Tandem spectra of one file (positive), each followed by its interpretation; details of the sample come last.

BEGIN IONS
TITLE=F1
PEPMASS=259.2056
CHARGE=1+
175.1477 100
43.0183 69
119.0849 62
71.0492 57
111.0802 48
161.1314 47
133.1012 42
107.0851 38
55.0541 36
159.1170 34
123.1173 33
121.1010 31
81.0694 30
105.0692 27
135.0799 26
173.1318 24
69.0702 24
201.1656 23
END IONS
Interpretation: The ion is C18H27O+. Likely class: Prenol lipids. Estimated probability 1.00.
Peak assignments: m/z 175.1477 C13H19+; m/z 173.1318 C13H17+; m/z 161.1314 C12H17+; m/z 159.1170 C12H15+; m/z 135.0799 C9H11O+; m/z 133.1012 C10H13+; m/z 123.1173 C9H15+; m/z 121.1010 C9H13+; m/z 119.0849 C9H11+; m/z 111.0802 C7H11O+; m/z 107.0851 C8H11+; m/z 105.0692 C8H9+; m/z 81.0694 C6H9+; m/z 71.0492 C4H7O+; m/z 69.0702 C5H9+; m/z 55.0541 C4H7+; m/z 43.0183 C2H3O+

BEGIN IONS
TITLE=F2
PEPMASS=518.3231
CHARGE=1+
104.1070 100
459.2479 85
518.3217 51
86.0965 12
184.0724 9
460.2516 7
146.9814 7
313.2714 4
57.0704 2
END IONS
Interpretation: [M+Na]+ of LPC 16:0, C24H50NO7P; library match, given at the level the spectrum supports. Compound class: lysophosphatidylcholine.
Peak assignments: m/z 518.3217 C24H50NNaO7P+ precursor; m/z 459.2479 C21H41NaO7P+; m/z 146.9814 C2H5NaO4P+; m/z 104.1070 C5H14NO+; m/z 86.0965 C5H12N+

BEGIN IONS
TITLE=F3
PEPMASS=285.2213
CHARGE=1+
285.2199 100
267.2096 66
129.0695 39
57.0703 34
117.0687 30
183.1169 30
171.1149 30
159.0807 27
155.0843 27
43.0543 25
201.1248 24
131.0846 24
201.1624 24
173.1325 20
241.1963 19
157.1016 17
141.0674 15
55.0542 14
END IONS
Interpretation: The ion is C20H29O+. Estimated probability 0.99.
Peak assignments: m/z 285.2199 C20H29O+ precursor; m/z 267.2096 C20H27+; m/z 183.1169 C14H15+; m/z 173.1325 C13H17+; m/z 159.0807 C11H11O+; m/z 157.1016 C12H13+; m/z 131.0846 C10H11+; m/z 129.0695 C10H9+; m/z 57.0703 C4H9+; m/z 55.0542 C4H7+; m/z 43.0543 C3H7+

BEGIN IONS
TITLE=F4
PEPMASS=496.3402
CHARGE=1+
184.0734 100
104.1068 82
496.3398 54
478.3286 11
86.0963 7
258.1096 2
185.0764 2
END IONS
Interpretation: Lipid: LPC 16:0 (C24H50NO7P, [M+H]+). The spectrum gives chain length, not branching or attachment site.
Peak assignments: m/z 496.3398 C24H51NO7P+ precursor; m/z 478.3286 C24H49NO6P+; m/z 184.0734 C5H15NO4P+; m/z 104.1068 C5H14NO+; m/z 86.0963 C5H12N+

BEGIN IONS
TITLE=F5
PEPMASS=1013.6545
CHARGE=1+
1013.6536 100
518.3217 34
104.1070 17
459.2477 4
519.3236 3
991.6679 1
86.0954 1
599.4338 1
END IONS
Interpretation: The ion is C48H100N2NaO14P2+. Estimated probability 0.99.
Peak assignments: m/z 1013.6536 C48H100N2NaO14P2+ precursor; m/z 518.3217 C24H50NNaO7P+; m/z 104.1070 C5H14NO+

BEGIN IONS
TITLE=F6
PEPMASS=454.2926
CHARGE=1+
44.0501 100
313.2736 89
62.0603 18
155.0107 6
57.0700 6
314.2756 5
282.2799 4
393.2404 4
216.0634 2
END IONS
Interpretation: lysophosphatidylethanolamine; LPE 16:0; C21H44NO7P; [M+H]+. The spectrum gives chain length, not branching or attachment site.
Peak assignments: m/z 313.2736 C19H37O3+; m/z 155.0107 C3H8O5P+; m/z 62.0603 C2H8NO+; m/z 57.0700 C4H9+; m/z 44.0501 C2H6N+

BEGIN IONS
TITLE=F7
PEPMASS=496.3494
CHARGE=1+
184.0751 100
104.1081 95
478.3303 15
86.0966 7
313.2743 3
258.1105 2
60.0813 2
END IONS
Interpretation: No annotation.

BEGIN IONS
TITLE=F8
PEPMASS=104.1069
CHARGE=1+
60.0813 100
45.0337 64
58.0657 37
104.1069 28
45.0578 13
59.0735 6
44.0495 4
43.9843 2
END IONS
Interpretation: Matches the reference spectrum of Choline. Formula C5H14NO, ion [M]+, structure C[N+](C)(C)CCO. Regioisomers cannot be ruled out by MS2. Class: Organonitrogen compounds.
Peak assignments: m/z 104.1069 C5H14NO+ precursor; m/z 60.0813 C3H10N+ protonated trimethylamine; m/z 58.0657 C3H8N+ dimethyliminium; m/z 45.0337 C2H5O+; m/z 44.0495 C2H6N+

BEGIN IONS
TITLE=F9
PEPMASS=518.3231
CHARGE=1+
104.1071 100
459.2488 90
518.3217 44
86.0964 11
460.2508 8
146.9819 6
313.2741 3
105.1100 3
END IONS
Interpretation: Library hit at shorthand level: LPC 16:0 | C24H50NO7P | [M+Na]+.
Peak assignments: m/z 518.3217 C24H50NNaO7P+ precursor; m/z 459.2488 C21H41NaO7P+; m/z 313.2741 C19H37O3+; m/z 146.9819 C2H5NaO4P+; m/z 104.1071 C5H14NO+; m/z 86.0964 C5H12N+

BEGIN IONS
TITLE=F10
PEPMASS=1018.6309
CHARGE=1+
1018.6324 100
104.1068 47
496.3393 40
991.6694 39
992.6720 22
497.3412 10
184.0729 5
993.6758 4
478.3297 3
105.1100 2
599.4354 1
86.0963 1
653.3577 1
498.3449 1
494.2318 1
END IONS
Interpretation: No confident match or formula.

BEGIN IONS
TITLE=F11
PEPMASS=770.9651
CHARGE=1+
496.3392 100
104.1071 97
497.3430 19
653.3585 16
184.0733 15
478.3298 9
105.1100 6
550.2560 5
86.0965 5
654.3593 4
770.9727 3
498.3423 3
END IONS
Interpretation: Not annotated.

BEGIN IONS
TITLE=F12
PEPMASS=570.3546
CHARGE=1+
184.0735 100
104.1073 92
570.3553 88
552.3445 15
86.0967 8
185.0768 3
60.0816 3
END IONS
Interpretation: Lipid: LPC 22:5 (C30H52NO7P, [M+H]+). The chain is known only by its carbons and double bonds.
Peak assignments: m/z 570.3553 C30H53NO7P+ precursor; m/z 552.3445 C30H51NO6P+; m/z 184.0735 C5H15NO4P+; m/z 104.1073 C5H14NO+; m/z 86.0967 C5H12N+

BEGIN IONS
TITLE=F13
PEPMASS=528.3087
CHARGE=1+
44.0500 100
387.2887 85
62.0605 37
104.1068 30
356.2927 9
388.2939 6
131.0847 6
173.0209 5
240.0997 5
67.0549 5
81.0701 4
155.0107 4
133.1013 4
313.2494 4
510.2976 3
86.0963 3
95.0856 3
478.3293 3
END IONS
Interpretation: Fragments are those of a lysophosphatidylethanolamine. Mass fits LPE 22:5, C27H46NO7P, as [M+H]+. Double-bond position and branching are not determined.
Peak assignments: m/z 387.2887 C25H39O3+; m/z 240.0997 C8H19NO5P+; m/z 173.0209 C3H10O6P+; m/z 131.0847 C10H11+; m/z 81.0701 C6H9+; m/z 67.0549 C5H7+; m/z 62.0605 C2H8NO+; m/z 44.0500 C2H6N+

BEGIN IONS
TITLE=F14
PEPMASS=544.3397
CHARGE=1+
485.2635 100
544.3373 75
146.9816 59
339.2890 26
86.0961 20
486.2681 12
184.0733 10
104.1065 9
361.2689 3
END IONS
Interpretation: C26H52NNaO7P+; most likely C26H52NO7P as [M+Na]+. No structure assigned. Likely class: Glycerophospholipids. Estimated probability 0.97.
Peak assignments: m/z 544.3373 C26H52NNaO7P+ precursor; m/z 485.2635 C23H43NaO7P+; m/z 339.2890 C21H39O3+; m/z 146.9816 C2H5NaO4P+; m/z 104.1065 C5H14NO+; m/z 86.0961 C5H12N+

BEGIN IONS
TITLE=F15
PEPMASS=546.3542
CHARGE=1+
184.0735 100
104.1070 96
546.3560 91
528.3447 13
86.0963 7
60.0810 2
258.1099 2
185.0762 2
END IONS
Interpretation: Fragments are those of a lysophosphatidylcholine. Mass fits LPC 20:3, C28H52NO7P, as [M+H]+. The chain is known only by its carbons and double bonds.
Peak assignments: m/z 546.3560 C28H53NO7P+ precursor; m/z 528.3447 C28H51NO6P+; m/z 184.0735 C5H15NO4P+; m/z 104.1070 C5H14NO+; m/z 86.0963 C5H12N+

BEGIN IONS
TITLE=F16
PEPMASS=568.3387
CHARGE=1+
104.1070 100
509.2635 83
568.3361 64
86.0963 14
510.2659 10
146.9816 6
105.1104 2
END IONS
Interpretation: C28H52NNaO7P+; most likely C28H52NO7P as [M+Na]+. No structure assigned. Likely class: Glycerophospholipids. Estimated probability 0.94.
Peak assignments: m/z 568.3361 C28H52NNaO7P+ precursor; m/z 509.2635 C25H43NaO7P+; m/z 146.9816 C2H5NaO4P+; m/z 104.1070 C5H14NO+; m/z 86.0963 C5H12N+

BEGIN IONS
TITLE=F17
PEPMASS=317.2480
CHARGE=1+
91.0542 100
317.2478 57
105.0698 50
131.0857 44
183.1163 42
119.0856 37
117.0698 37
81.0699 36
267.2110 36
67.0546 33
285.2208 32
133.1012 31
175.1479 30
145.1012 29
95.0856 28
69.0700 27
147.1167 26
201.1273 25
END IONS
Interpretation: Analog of 6-pentadeca-1,3,6,9-tetraenyloxan-2-one (CCCCCC=CCC=CCC=CC=CC1CCCC(=O)O1); mass difference +14.0157, +CH2. 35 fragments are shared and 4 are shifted. Ion C21H33O2+, neutral C21H32O2. Suggests one more CH2 (methylated form or homolog). The scaffold is a hypothesis.
Peak assignments: m/z 317.2478 C21H33O2+ precursor; m/z 285.2208 C20H29O+; m/z 267.2110 C20H27+; m/z 201.1273 C14H17O+; m/z 175.1479 C13H19+; m/z 147.1167 C11H15+; m/z 145.1012 C11H13+; m/z 133.1012 C10H13+; m/z 131.0857 C10H11+; m/z 119.0856 C9H11+; m/z 117.0698 C9H9+; m/z 105.0698 C8H9+; m/z 95.0856 C7H11+; m/z 91.0542 C7H7+; m/z 81.0699 C6H9+; m/z 69.0700 C5H9+; m/z 67.0546 C5H7+

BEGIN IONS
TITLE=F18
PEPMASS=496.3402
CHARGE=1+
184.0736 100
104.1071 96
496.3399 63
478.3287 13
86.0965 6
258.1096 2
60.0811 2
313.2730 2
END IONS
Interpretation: Lipid: LPC 16:0 (C24H50NO7P, [M+H]+). The spectrum gives chain length, not branching or attachment site.
Peak assignments: m/z 496.3399 C24H51NO7P+ precursor; m/z 478.3287 C24H49NO6P+; m/z 184.0736 C5H15NO4P+; m/z 104.1071 C5H14NO+; m/z 86.0965 C5H12N+

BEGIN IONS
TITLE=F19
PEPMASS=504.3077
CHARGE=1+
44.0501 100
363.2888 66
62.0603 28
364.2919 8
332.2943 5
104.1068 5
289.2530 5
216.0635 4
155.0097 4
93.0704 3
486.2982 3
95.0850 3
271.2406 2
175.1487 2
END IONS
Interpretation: Level 3: LPE 20:3 | C25H46NO7P | [M+H]+. Double-bond position and branching are not determined.
Peak assignments: m/z 363.2888 C23H39O3+; m/z 332.2943 C22H38NO+; m/z 289.2530 C20H33O+; m/z 62.0603 C2H8NO+; m/z 44.0501 C2H6N+

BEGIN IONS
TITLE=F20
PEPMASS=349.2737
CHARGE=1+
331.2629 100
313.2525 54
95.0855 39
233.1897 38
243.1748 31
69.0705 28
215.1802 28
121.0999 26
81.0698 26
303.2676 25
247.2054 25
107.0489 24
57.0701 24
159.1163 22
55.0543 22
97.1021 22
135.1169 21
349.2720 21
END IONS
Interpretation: The ion is C22H37O3+. Estimated probability 1.00.
Structure candidates for C22H38O4 [M+H-H2O]+, most likely first: 0.12 7-[2-(3-hydroxydec-1-enyl)-5-oxocyclopentyl]heptanoic acid, CCCCCCCC(O)C=CC1CCC(=O)C1CCCCCCC(=O)O; 0.08 CCCCCC(O)C=CC1CCC(=O)C1CCCCC(C)(C)CC(=O)O; 0.80 other
Peak assignments: m/z 349.2720 C22H37O3+ precursor; m/z 331.2629 C22H35O2+; m/z 313.2525 C22H33O+; m/z 303.2676 C21H35O+; m/z 247.2054 C17H27O+; m/z 233.1897 C16H25O+; m/z 159.1163 C12H15+; m/z 135.1169 C10H15+; m/z 107.0489 C7H7O+; m/z 95.0855 C7H11+; m/z 81.0698 C6H9+; m/z 69.0705 C5H9+; m/z 57.0701 C4H9+; m/z 55.0543 C4H7+

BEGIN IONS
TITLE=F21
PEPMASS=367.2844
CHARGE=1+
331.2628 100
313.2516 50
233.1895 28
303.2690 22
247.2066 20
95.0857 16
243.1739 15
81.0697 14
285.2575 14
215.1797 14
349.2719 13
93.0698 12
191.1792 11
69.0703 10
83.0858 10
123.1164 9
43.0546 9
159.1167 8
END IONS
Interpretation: The ion is C22H39O4+. Estimated probability 0.98.
Peak assignments: m/z 331.2628 C22H35O2+; m/z 313.2516 C22H33O+; m/z 285.2575 C21H33+; m/z 233.1895 C16H25O+; m/z 191.1792 C14H23+; m/z 159.1167 C12H15+; m/z 123.1164 C9H15+; m/z 95.0857 C7H11+; m/z 93.0698 C7H9+; m/z 83.0858 C6H11+; m/z 81.0697 C6H9+; m/z 69.0703 C5H9+; m/z 43.0546 C3H7+

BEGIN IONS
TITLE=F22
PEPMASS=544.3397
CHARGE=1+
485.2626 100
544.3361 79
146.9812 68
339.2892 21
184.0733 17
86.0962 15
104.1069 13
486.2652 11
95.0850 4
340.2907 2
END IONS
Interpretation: C26H52NNaO7P+; most likely C26H52NO7P as [M+Na]+. No structure assigned. Likely class: Glycerophospholipids. Estimated probability 0.97.
Peak assignments: m/z 544.3361 C26H52NNaO7P+ precursor; m/z 485.2626 C23H43NaO7P+; m/z 339.2892 C21H39O3+; m/z 146.9812 C2H5NaO4P+; m/z 104.1069 C5H14NO+; m/z 95.0850 C7H11+; m/z 86.0962 C5H12N+

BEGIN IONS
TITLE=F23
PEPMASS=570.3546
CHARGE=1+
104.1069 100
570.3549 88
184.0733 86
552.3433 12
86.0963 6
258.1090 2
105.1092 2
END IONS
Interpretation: Level 3: LPC 22:5 | C30H52NO7P | [M+H]+. Double-bond position and branching are not determined.
Peak assignments: m/z 570.3549 C30H53NO7P+ precursor; m/z 552.3433 C30H51NO6P+; m/z 184.0733 C5H15NO4P+; m/z 104.1069 C5H14NO+; m/z 86.0963 C5H12N+

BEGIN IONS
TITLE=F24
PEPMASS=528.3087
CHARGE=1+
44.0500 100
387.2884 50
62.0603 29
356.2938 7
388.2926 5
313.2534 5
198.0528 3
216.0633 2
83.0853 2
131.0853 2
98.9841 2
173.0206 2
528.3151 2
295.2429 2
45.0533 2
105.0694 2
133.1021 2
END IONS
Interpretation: LPE 22:5, C27H46NO7P, [M+H]+; lysophosphatidylethanolamine by its class-specific fragments.
Peak assignments: m/z 387.2884 C25H39O3+; m/z 356.2938 C24H38NO+; m/z 62.0603 C2H8NO+; m/z 44.0500 C2H6N+

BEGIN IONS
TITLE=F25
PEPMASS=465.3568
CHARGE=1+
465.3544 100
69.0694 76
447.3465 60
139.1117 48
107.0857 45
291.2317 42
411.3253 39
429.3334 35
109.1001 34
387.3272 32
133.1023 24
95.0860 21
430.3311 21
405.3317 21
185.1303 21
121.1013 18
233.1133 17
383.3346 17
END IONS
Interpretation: The ion is C28H49O5+. Estimated probability 0.98.
Structure candidates for C28H48O5 [M+H]+, most likely first: 0.23 Castasterone, CC(C)C(C)C(O)C(O)C(C)C1CCC2C3CC(=O)C4CC(O)C(O)CC4(C)C3CCC12C; 0.03 CC(CCC(C)C(C)(C)O)C1CCC2C3CC(=O)C4(O)C(O)C(O)CCC4(C)C3CCC12C; 0.03 C=C(CCC(C)C1C(O)CC2C3CC(O)C4(O)CC(O)CC(O)C4(C)C3CCC21C)C(C)C; 0.71 other
Peak assignments: m/z 465.3544 C28H49O5+ precursor; m/z 447.3465 C28H47O4+; m/z 411.3253 C28H43O2+; m/z 291.2317 C19H31O2+; m/z 139.1117 C9H15O+; m/z 121.1013 C9H13+; m/z 109.1001 C8H13+; m/z 107.0857 C8H11+; m/z 95.0860 C7H11+; m/z 69.0694 C5H9+

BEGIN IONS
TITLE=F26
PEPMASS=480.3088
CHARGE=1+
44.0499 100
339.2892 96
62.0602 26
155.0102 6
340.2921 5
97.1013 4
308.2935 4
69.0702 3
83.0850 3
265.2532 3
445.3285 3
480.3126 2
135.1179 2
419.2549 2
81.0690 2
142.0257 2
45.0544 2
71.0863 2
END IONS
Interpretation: Fragments are those of a lysophosphatidylethanolamine. Mass fits LPE 18:1, C23H46NO7P, as [M+H]+. The chain is known only by its carbons and double bonds.
Peak assignments: m/z 480.3126 C23H47NO7P+ precursor; m/z 339.2892 C21H39O3+; m/z 308.2935 C20H38NO+; m/z 155.0102 C3H8O5P+; m/z 97.1013 C7H13+; m/z 62.0602 C2H8NO+; m/z 44.0499 C2H6N+

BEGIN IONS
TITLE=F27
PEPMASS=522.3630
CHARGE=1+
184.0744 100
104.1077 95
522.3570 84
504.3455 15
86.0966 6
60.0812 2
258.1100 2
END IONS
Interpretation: Unassigned.

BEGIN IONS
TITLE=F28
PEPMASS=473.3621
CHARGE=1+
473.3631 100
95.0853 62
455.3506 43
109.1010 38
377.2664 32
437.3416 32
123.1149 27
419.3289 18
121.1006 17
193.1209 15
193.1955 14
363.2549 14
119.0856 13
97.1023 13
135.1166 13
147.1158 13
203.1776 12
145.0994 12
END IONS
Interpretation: The ion is C30H49O4+. Estimated probability 0.99.
Peak assignments: m/z 473.3631 C30H49O4+ precursor; m/z 455.3506 C30H47O3+; m/z 437.3416 C30H45O2+; m/z 193.1955 C14H25+; m/z 147.1158 C11H15+; m/z 135.1166 C10H15+; m/z 121.1006 C9H13+; m/z 119.0856 C9H11+; m/z 109.1010 C8H13+; m/z 95.0853 C7H11+

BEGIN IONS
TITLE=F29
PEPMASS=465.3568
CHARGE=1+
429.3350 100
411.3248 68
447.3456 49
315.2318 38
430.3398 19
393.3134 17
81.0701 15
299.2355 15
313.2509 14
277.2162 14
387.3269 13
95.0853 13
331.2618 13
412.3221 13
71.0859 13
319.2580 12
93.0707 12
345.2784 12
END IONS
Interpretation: The ion is C28H49O5+. Estimated probability 0.96.
Peak assignments: m/z 447.3456 C28H47O4+; m/z 429.3350 C28H45O3+; m/z 411.3248 C28H43O2+; m/z 345.2784 C23H37O2+; m/z 331.2618 C22H35O2+; m/z 277.2162 C18H29O2+; m/z 95.0853 C7H11+; m/z 93.0707 C7H9+; m/z 81.0701 C6H9+; m/z 71.0859 C5H11+

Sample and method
Organism: Homo sapiens
Acquired on: 6545 Q-TOF LC/MS
Dose: 05 uL injection
Data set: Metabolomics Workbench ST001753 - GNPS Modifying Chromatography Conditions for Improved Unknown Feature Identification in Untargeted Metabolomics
Tags: GNPS
MassIVE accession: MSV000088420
